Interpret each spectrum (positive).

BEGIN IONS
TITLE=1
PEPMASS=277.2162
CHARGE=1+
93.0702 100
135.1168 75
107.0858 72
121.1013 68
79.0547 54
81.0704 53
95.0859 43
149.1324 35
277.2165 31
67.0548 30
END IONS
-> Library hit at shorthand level: FA 18:3;O | C18H30O3 | [M+H-H2O]+. Belongs to fatty acid. Eluted at 6.8 min.
Peaks: 277.2165 C18H29O2+ precursor; 149.1324 C11H17+; 107.0858 C8H11+; 95.0859 C7H11+; 93.0702 C7H9+; 81.0704 C6H9+; 79.0547 C6H7+; 67.0548 C5H7+

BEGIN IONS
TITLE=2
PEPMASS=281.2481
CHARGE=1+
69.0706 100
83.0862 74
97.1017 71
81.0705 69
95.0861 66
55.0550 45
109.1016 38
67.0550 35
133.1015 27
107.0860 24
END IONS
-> FA 18:2, C18H32O2, [M+H]+ (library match). Eluted at 6.8 min.
Peaks: 109.1016 C8H13+; 107.0860 C8H11+; 97.1017 C7H13+; 95.0861 C7H11+; 83.0862 C6H11+; 81.0705 C6H9+; 69.0706 C5H9+; 67.0550 C5H7+

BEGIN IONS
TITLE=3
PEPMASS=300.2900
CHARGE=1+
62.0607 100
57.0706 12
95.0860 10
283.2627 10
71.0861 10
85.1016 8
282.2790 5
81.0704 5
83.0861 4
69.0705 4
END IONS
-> Palmitoylethanolamide, C18H37NO2, [M+H]+, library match (level 2). SMILES CCCCCCCCCCCCCCCC(=O)NCCO The spectrum does not place double bonds or branches. (Organic acids and derivatives / Carboximidic acids and derivatives). Eluted at 6.9 min.
Peaks: 283.2627 C18H35O2+ loss of NH3; 282.2790 C18H36NO+ loss of H2O; 95.0860 C7H11+; 85.1016 C6H13+; 83.0861 C6H11+; 81.0704 C6H9+; 71.0861 C5H11+; 69.0705 C5H9+; 62.0607 C2H8NO+; 57.0706 C4H9+

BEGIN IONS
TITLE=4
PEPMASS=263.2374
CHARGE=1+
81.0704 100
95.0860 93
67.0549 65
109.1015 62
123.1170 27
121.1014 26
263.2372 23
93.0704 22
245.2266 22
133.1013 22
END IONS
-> FA 18:2, C18H32O2, [M+H-H2O]+ (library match). The chain is known only by its carbons and double bonds. Class: fatty acid. Eluted at 6.9 min.
Peaks: 263.2372 C18H31O+ precursor; 109.1015 C8H13+; 95.0860 C7H11+; 93.0704 C7H9+; 81.0704 C6H9+; 67.0549 C5H7+

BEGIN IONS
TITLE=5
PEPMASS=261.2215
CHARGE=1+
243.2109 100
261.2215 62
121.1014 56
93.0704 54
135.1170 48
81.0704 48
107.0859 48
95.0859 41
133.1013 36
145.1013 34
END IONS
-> FA 18:3, C18H30O2, [M+H-H2O]+ (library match). Double-bond position and branching are not determined. Belongs to fatty acid. Eluted at 6.9 min.
Peaks: 261.2215 C18H29O+ precursor; 243.2109 C18H27+ loss of H2O; 145.1013 C11H13+; 107.0859 C8H11+; 95.0859 C7H11+; 93.0704 C7H9+; 81.0704 C6H9+

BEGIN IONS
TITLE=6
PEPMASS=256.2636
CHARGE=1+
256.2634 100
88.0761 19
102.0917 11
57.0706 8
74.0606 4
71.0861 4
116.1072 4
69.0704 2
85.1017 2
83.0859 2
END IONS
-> Level 2: Palmitamide | C16H33NO | [M+H]+ | CCCCCCCCCCCCCCCC(N)=O Branching and double-bond position are not determined by this spectrum. (Fatty Acyls). Eluted at 7.1 min.
Peaks: 256.2634 C16H34NO+ precursor; 116.1072 C6H14NO+; 102.0917 C5H12NO+; 88.0761 C4H10NO+; 85.1017 C6H13+; 83.0859 C6H11+; 74.0606 C3H8NO+; 71.0861 C5H11+; 69.0704 C5H9+; 57.0706 C4H9+

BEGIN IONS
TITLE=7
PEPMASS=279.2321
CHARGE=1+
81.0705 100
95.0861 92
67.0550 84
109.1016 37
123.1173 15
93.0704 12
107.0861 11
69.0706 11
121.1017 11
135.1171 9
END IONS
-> FA 18:3, C18H30O2, [M+H]+ (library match). Eluted at 7.1 min.
Peaks: 109.1016 C8H13+; 107.0861 C8H11+; 95.0861 C7H11+; 93.0704 C7H9+; 81.0705 C6H9+; 69.0706 C5H9+; 67.0550 C5H7+

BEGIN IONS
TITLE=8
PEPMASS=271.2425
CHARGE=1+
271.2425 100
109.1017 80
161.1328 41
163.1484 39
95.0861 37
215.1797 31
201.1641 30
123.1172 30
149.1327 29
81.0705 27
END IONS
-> Not annotated. Eluted at 7.4 min.

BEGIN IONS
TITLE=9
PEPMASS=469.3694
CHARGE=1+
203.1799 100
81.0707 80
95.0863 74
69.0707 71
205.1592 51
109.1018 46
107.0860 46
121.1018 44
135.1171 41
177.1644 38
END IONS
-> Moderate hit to methyl betulonate, C=C(C)C1CCC2(C(=O)OC)CCC3(C)C(CCC4C5(C)CCC(=O)C(C)(C)C5CCC43C)C12; C31H48O3 as [M+H]+. The formula is firmer than the structure. Compound class: Lipids and lipid-like molecules / Prenol lipids. Eluted at 7.4 min.
Peaks: 203.1799 C15H23+; 177.1644 C13H21+; 109.1018 C8H13+; 107.0860 C8H11+; 95.0863 C7H11+; 81.0707 C6H9+; 69.0707 C5H9+

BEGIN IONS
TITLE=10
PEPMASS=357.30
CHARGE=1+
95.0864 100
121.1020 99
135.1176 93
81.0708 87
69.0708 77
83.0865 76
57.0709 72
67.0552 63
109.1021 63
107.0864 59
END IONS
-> Lipid MG 18:1 (C21H40O4, [M+H]+), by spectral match. Double-bond position and branching are not determined. Belongs to monoacylglycerol. Eluted at 7.4 min.
Peaks: 109.1021 C8H13+; 107.0864 C8H11+; 95.0864 C7H11+; 83.0865 C6H11+; 81.0708 C6H9+; 69.0708 C5H9+; 67.0552 C5H7+; 57.0709 C4H9+

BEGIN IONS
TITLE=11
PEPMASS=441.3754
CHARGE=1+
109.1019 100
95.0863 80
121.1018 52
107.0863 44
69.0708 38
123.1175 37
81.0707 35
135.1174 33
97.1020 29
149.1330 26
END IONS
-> Formula C30H52O4, ion [M+H-2H2O]+. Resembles Protopanaxatriol (CC(C)=CCCC(C)(O)C1CCC2(C)C1C(O)CC1C3(C)CCC(O)C(C)(C)C3C(O)CC12C) but not peak for peak; possibly an isomer. Eluted at 7.4 min.
Peaks: 149.1330 C11H17+; 109.1019 C8H13+; 107.0863 C8H11+; 95.0863 C7H11+; 81.0707 C6H9+; 69.0708 C5H9+

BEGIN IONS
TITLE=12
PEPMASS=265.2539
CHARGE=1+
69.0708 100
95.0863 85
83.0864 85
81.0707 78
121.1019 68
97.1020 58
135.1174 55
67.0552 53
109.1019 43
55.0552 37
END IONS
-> Lipid FA 18:1 (C18H34O2, [M+H-H2O]+), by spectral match. Eluted at 7.5 min.
Peaks: 109.1019 C8H13+; 97.1020 C7H13+; 95.0863 C7H11+; 83.0864 C6H11+; 81.0707 C6H9+; 69.0708 C5H9+; 67.0552 C5H7+; 55.0552 C4H7+

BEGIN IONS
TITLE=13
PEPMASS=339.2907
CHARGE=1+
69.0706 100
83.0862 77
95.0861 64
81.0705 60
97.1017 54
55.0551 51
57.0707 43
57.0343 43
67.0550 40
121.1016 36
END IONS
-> C21H40O4, seen as [M+H-H2O]+: MG 18:1. Eluted at 7.5 min.
Peaks: 97.1017 C7H13+; 95.0861 C7H11+; 83.0862 C6H11+; 81.0705 C6H9+; 69.0706 C5H9+; 67.0550 C5H7+; 57.0707 C4H9+; 57.0343 C3H5O+; 55.0551 C4H7+

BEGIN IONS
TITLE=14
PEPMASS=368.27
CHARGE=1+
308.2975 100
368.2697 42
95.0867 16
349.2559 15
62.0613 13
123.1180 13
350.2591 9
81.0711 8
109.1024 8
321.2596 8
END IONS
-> No confident match or formula. Eluted at 7.5 min.

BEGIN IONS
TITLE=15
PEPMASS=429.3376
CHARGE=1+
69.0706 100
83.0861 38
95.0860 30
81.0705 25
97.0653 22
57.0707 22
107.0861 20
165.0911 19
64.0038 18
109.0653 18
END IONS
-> Formula C28H44O3, ion [M+H]+. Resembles Ergosterol peroxide (C(=CC(C)C1CCC2C1(C)CCC1C23C=CC2(CC(O)CCC12C)OO3)C(C)C(C)C) but not peak for peak; possibly an isomer. Eluted at 7.6 min.
Peaks: 107.0861 C8H11+; 97.0653 C6H9O+; 95.0860 C7H11+; 83.0861 C6H11+; 81.0705 C6H9+; 69.0706 C5H9+; 57.0707 C4H9+

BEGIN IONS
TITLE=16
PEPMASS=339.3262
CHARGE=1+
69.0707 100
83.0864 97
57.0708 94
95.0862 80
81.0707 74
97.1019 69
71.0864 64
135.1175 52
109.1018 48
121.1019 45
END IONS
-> FA 22:1, C22H42O2, [M+H]+ (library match). Belongs to fatty acid. Eluted at 7.7 min.
Peaks: 109.1018 C8H13+; 97.1019 C7H13+; 95.0862 C7H11+; 83.0864 C6H11+; 81.0707 C6H9+; 71.0864 C5H11+; 69.0707 C5H9+; 57.0708 C4H9+

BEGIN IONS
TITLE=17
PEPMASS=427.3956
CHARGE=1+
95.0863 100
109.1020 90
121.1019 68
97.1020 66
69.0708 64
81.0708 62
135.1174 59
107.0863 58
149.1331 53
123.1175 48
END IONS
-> C30H50O, [M+H]+: lanosterol or an isomer (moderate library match). C1CC2(C)C3=C(CCC2C(C)(C)C1O)C1(C)CCC(C(C)CCC=C(C)C)C1(C)CC3. Eluted at 7.8 min.
Peaks: 149.1331 C11H17+; 109.1020 C8H13+; 107.0863 C8H11+; 95.0863 C7H11+; 81.0708 C6H9+; 69.0708 C5H9+

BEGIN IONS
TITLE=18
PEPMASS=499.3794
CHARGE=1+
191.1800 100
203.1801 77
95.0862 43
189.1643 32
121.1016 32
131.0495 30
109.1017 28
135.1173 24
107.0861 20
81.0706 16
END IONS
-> C32H50O4, [M+H]+: Ursolic acid 3-acetate or an isomer (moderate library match). CC(=O)OC1CCC2(C)C(CCC3(C)C2CC=C2C4C(C)C(C)CCC4(C(=O)O)CCC23C)C1(C)C The isomer Oleanolic acid 3-acetate (CC(=O)OC1CCC2(C)C(CCC3(C)C2CC=C2C4CC(C)(C)CCC4(C(=O)O)CCC23C)C1(C)C) fits about as well. Belongs to Lipids and lipid-like molecules > Prenol lipids. Eluted at 7.9 min.
Peaks: 203.1801 C15H23+; 191.1800 C14H23+; 189.1643 C14H21+; 109.1017 C8H13+; 107.0861 C8H11+; 95.0862 C7H11+; 81.0706 C6H9+

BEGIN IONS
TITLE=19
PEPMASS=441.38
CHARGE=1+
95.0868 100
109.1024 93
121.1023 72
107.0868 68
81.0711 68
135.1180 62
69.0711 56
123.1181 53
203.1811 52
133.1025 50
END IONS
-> Not annotated. Eluted at 8.0 min.

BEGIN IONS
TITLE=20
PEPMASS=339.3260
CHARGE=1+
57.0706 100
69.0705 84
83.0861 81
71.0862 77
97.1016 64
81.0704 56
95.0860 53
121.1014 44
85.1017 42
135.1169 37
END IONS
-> [M+H]+ of FA 22:1, C22H42O2; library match, given at the level the spectrum supports. Double-bond position and branching are not determined. Belongs to fatty acid. Eluted at 8.3 min.
Peaks: 97.1016 C7H13+; 95.0860 C7H11+; 85.1017 C6H13+; 83.0861 C6H11+; 81.0704 C6H9+; 71.0862 C5H11+; 69.0705 C5H9+; 57.0706 C4H9+

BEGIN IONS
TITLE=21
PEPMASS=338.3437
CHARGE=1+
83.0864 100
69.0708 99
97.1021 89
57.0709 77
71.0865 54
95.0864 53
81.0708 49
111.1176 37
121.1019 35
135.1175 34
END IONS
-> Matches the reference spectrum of FA 22:1 amide: C22H43NO, ion [M+H]+. Eluted at 8.4 min.
Peaks: 111.1176 C8H15+; 97.1021 C7H13+; 95.0864 C7H11+; 83.0864 C6H11+; 81.0708 C6H9+; 71.0865 C5H11+; 69.0708 C5H9+; 57.0709 C4H9+

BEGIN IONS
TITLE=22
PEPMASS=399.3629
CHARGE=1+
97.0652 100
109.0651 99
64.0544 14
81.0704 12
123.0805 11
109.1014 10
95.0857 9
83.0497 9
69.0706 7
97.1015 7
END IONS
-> C28H46O, [M+H]+: Brassicasterol or an isomer (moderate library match). CC(C)C(C)C=CC(C)C1CCC2C3CC=C4CC(O)CCC4(C)C3CCC12C. (Steroids and steroid derivatives). Eluted at 9.6 min.
Peaks: 123.0805 C8H11O+; 109.0651 C7H9O+; 97.1015 C7H13+; 97.0652 C6H9O+; 95.0857 C7H11+; 83.0497 C5H7O+; 81.0704 C6H9+

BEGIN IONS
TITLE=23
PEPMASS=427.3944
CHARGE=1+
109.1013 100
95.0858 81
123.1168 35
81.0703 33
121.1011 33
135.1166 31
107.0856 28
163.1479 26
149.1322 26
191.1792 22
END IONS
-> Tentative: lanosterol (C30H50O, [M+H]+), CC(C)=CCCC(C)C1CCC2(C)C3=C(CCC12C)C1(C)CCC(O)C(C)(C)C1CC3, or a close isomer. (Prenol lipids). Eluted at 10.3 min.
Peaks: 191.1792 C14H23+; 149.1322 C11H17+; 109.1013 C8H13+; 107.0856 C8H11+; 95.0858 C7H11+; 81.0703 C6H9+

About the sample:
Organism: Euphorbiaceae
Acquired on: Q-Exactive Plus
Preparation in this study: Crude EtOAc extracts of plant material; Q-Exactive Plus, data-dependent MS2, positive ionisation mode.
Sample: method: Q-Exactive Plus, ddMS2, positive mode; material: plant crude extract; setting: New Caledonia; extract: ethyl acetate
Dataset: New Caledonian Euphorbiaceae part1
